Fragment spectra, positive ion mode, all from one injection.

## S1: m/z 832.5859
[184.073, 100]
Lipid: PC 40:7 (C48H82NO8P, [M+H]+). Sum composition; the individual chains are not resolved.

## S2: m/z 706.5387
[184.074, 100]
Lipid PC 30:0 (C38H76NO8P, [M+H]+); chains and positions are not fixed.

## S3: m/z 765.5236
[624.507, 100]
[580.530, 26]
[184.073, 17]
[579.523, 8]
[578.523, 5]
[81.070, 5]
Not annotated.

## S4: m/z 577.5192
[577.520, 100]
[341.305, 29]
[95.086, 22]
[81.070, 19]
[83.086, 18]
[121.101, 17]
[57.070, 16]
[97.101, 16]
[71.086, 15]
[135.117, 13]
Peaks explained: 341.305 C21H41O3+, 121.101 C9H13+, 95.086 C7H11+, 83.086 C6H11+, 81.070 C6H9+, 57.070 C4H9+. Composition C37H69O4+; not identified further.

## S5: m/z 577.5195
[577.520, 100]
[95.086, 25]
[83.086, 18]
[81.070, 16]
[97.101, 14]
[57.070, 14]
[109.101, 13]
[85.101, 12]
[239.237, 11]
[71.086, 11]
Composition C37H69O4+; not identified further.

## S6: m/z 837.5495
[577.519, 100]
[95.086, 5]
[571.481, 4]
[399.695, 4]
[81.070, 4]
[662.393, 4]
Likely formula C43H81O13P ([M+H]+, ion C43H82O13P+).

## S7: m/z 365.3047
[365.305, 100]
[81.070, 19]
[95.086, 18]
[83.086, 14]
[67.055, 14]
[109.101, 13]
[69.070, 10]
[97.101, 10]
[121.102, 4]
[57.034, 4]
Assigned ions: 109.101 C8H13+, 95.086 C7H11+, 83.086 C6H11+, 81.070 C6H9+, 69.070 C5H9+, 67.055 C5H7+. Best ion formula, uncertain: C23H41O3+. May be an in-source fragment.

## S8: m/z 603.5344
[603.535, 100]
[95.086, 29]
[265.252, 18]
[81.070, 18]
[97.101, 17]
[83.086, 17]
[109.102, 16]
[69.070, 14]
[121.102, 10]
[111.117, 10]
Composition C39H71O4+; not identified further. Likely class: Glycerolipids.

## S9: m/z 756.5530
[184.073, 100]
Likely formula C42H78NO8P ([M+H]+, ion C42H79NO8P+).

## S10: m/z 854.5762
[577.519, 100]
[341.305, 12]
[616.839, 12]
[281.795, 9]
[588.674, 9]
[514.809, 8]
Fragment formulas: 577.519 C37H69O4+, 341.305 C21H41O3+. Fragments are those of a phosphatidylinositol. Mass fits PI 34:1, C43H81O13P, as [M+NH4]+. Only the total of carbons and double bonds is known.

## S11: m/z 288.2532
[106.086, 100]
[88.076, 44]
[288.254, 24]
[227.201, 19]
[M+H]+ of C16H33NO3: Lauryl diethanolamide, CCCCCCCCCCCC(=O)N(CCO)CCO, or an isomer much like it.
Ranked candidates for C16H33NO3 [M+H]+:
- 0.16 Lauryl diethanolamide, CCCCCCCCCCCC(=O)N(CCO)CCO
- 0.84 something else

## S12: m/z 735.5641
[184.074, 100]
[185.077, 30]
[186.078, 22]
No annotation.

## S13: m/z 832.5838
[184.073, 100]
PC 40:7, C48H82NO8P, [M+H]+; phosphatidylcholine by its class-specific fragments.

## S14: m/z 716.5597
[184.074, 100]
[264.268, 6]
Assigned ions: 264.268 C18H34N+, 184.074 C5H15NO4P+. Lipid: PC O-32:2 (C40H78NO7P, [M+H]+).

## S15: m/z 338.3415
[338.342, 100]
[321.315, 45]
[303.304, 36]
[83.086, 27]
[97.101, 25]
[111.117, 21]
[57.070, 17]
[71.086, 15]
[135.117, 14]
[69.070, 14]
The precursor loses H3N (ammonia) to 321.315. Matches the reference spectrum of FA 22:1 amide: C22H43NO, ion [M+H]+. The chain is known only by its carbons and double bonds.

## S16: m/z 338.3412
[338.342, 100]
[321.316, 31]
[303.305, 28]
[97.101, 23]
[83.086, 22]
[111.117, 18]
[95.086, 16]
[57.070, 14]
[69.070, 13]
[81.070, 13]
C22H43NO, seen as [M+H]+: FA 22:1 amide. The chain is known only by its carbons and double bonds.

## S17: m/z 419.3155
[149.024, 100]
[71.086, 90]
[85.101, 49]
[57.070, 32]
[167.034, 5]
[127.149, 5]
Fragment formulas: 149.024 C8H5O3+, 85.101 C6H13+, 71.086 C5H11+, 57.070 C4H9+. Ion C26H43O4+; neutral C26H42O4, RDBE 6; structure open.

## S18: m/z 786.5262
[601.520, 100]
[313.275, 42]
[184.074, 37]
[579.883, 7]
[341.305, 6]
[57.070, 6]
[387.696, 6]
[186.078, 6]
Assigned ions: 601.520 C39H69O4+, 341.305 C21H41O3+, 313.275 C19H37O3+, 57.070 C4H9+. Lipid: PS 36:3 (C42H76NO10P, [M+H]+). Sum composition; the individual chains are not resolved.

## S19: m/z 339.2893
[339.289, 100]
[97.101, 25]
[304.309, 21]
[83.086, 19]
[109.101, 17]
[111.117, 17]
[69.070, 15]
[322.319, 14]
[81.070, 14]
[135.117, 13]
Peaks explained: 111.117 C8H15+, 109.101 C8H13+, 97.101 C7H13+, 83.086 C6H11+, 81.070 C6H9+, 69.070 C5H9+. Composition C21H39O3+; not identified further. Likely class: Glycerolipids. May be an in-source fragment.

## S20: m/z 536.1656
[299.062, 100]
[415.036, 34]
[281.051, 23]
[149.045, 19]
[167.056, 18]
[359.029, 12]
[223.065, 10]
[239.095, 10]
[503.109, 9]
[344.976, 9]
No annotation.

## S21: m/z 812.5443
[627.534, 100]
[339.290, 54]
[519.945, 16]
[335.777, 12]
Peaks explained: 627.534 C41H71O4+, 339.290 C21H39O3+. Composition C44H79NO10P+; not identified further.

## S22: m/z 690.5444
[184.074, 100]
Lipid: PC O-30:1 (C38H76NO7P, [M+H]+). Sum composition; the individual chains are not resolved.

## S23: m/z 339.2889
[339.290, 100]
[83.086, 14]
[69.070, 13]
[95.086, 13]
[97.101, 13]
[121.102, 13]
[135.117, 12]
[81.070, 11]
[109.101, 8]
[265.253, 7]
Main product ions: 95.086 C7H11+, 83.086 C6H11+, 69.070 C5H9+. Composition C21H39O3+; not identified further.

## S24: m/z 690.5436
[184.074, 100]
Lipid PC O-30:1 (C38H76NO7P, [M+H]+); chains and positions are not fixed.

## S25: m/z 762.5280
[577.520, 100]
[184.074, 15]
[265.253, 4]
Lipid: PS 34:1 (C40H76NO10P, [M+H]+). Only the total of carbons and double bonds is known.

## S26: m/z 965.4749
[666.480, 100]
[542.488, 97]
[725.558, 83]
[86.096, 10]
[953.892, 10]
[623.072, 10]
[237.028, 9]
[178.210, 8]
No confident match or formula.

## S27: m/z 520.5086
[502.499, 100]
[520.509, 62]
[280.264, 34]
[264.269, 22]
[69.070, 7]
Composition C34H66NO2+; not identified further.

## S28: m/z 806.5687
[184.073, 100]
Fragments are those of a phosphatidylcholine. Mass fits PC 38:6, C46H80NO8P, as [M+H]+. Sum composition; the individual chains are not resolved.

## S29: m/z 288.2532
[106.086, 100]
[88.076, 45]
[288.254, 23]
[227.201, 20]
Assigned ions: 227.201 C14H27O2+, 106.086 C4H12NO2+, 88.076 C4H10NO+. [M+H]+ of C16H33NO3: Lauryl diethanolamide, CCCCCCCCCCCC(=O)N(CCO)CCO, or an isomer much like it.
Ranked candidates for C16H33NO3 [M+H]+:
- 0.16 Lauryl diethanolamide, CCCCCCCCCCCC(=O)N(CCO)CCO
- 0.84 something else

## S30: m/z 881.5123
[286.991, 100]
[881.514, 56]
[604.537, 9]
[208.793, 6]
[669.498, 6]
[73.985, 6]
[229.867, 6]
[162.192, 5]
Unknown.

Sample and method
Species: Homo sapiens
Acquired on: Thermo Q Exactive Orbitrap
Extract: butanol-methanol (1:1)
Method: positive polarity, reversed-phase C18
Material: LNCaP AI cells
Strain: LNCaP AI
Sample: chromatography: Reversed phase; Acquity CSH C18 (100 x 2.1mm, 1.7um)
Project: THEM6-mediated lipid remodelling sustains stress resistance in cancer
